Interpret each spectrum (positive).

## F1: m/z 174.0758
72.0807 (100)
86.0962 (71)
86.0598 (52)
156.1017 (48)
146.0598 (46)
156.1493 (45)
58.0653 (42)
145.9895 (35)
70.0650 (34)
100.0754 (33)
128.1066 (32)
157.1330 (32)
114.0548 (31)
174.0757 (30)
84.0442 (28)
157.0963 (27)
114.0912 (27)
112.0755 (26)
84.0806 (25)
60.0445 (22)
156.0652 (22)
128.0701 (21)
The ion is C7H12NO4+. Eluted at 0.2 min.
Peaks: 174.0757 C7H12NO4+ precursor; 156.0652 C7H10NO3+ (H2O lost); 128.0701 C6H10NO2+ (CH2O2 lost); 114.0548 C5H8NO2+ (C2H4O2 lost); 112.0755 C6H10NO+ (CH2O3 lost); 100.0754 C5H10NO+ (C2H2O3 lost); 86.0962 C5H12N+ (C2O4 lost); 86.0598 C4H8NO+ (C3H4O3 lost); 84.0806 C5H10N+ (C2H2O4 lost); 84.0442 C4H6NO+ (C3H6O3 lost); 72.0807 C4H10N+ (C3H2O4 lost); 70.0650 C4H8N+ (C3H4O4 lost); 60.0445 C2H6NO+ (C5H6O3 lost); 58.0653 C3H8N+ (C4H4O4 lost)
Ranked candidates for C7H11NO4 [M+H]+: CC(=O)C(=O)NCCCC(=O)O (in silico) (0.05); 2-(2-oxobutanoylamino)propanoic acid, CCC(=O)C(=O)NC(C)C(=O)O (0.04); 4-amino-5,6-dioxoheptanoic acid, CC(=O)C(=O)C(N)CCC(=O)O (0.04); other (0.87)

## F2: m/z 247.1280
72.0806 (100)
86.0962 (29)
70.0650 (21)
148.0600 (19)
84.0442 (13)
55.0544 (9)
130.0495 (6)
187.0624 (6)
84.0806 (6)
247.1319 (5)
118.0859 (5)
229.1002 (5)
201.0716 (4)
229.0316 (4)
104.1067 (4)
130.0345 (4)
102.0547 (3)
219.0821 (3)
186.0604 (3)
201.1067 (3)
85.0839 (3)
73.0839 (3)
[M+H]+ of C10H18N2O5. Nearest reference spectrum Val-Glu, CC(C)C(N)C(=O)NC(CCC(=O)O)C(=O)O; the fit is partial, so an isomer is as likely. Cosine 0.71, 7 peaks. Eluted at 0.3 min.
Peaks: 148.0600 C5H10NO4+ (C5H9NO lost); 130.0495 C5H8NO3+ (C5H11NO2 lost); 102.0547 C4H8NO2+ (C6H11NO3 lost); 84.0442 C4H6NO+ (C6H13NO4 lost); 72.0806 C4H10N+ (C6H9NO5 lost); 55.0544 C4H7+ (C6H12N2O5 lost)

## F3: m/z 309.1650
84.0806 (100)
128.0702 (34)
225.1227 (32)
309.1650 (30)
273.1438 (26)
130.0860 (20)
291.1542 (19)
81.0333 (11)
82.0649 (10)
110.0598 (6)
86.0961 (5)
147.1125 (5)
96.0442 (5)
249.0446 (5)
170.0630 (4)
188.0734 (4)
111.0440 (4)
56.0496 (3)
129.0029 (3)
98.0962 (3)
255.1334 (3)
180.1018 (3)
Tentative: fructosyl-lysine (C12H24N2O7, [M+H]+), C(O)(C(=O)CNCCCCC(N)C(=O)O)C(O)C(O)CO, or a close isomer. Eluted at 0.3 min.
Peaks: 309.1650 C12H25N2O7+ precursor; 291.1542 C12H23N2O6+ (H2O lost); 273.1438 C12H21N2O5+ (2 H2O lost); 255.1334 C12H19N2O4+ (3 H2O lost); 225.1227 C11H17N2O3+ (CH8O4 lost); 180.1018 C10H14NO2+ (C2H11NO5 lost); 147.1125 C6H15N2O2+ (C6H10O5 lost); 130.0860 C6H12NO2+ (C6H13NO5 lost); 128.0702 C6H10NO2+ (C6H15NO5 lost); 111.0440 C6H7O2+ (C6H18N2O5 lost); 110.0598 C6H8NO+ (C6H17NO6 lost); 98.0962 C6H12N+; 96.0442 C5H6NO+; 84.0806 C5H10N+; 82.0649 C5H8N+; 81.0333 C5H5O+; 56.0496 C3H6N+

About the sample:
Species: Mus musculus
Acquired on: Q Exactive
Sample metadata: time: 89 days post infection; method: C8 reverse phase, positive mode, Q Exactive ddMS2; treatment: uninfected control; material: small intestine contents
Study: Mice GIMap Small-Intestine Positive
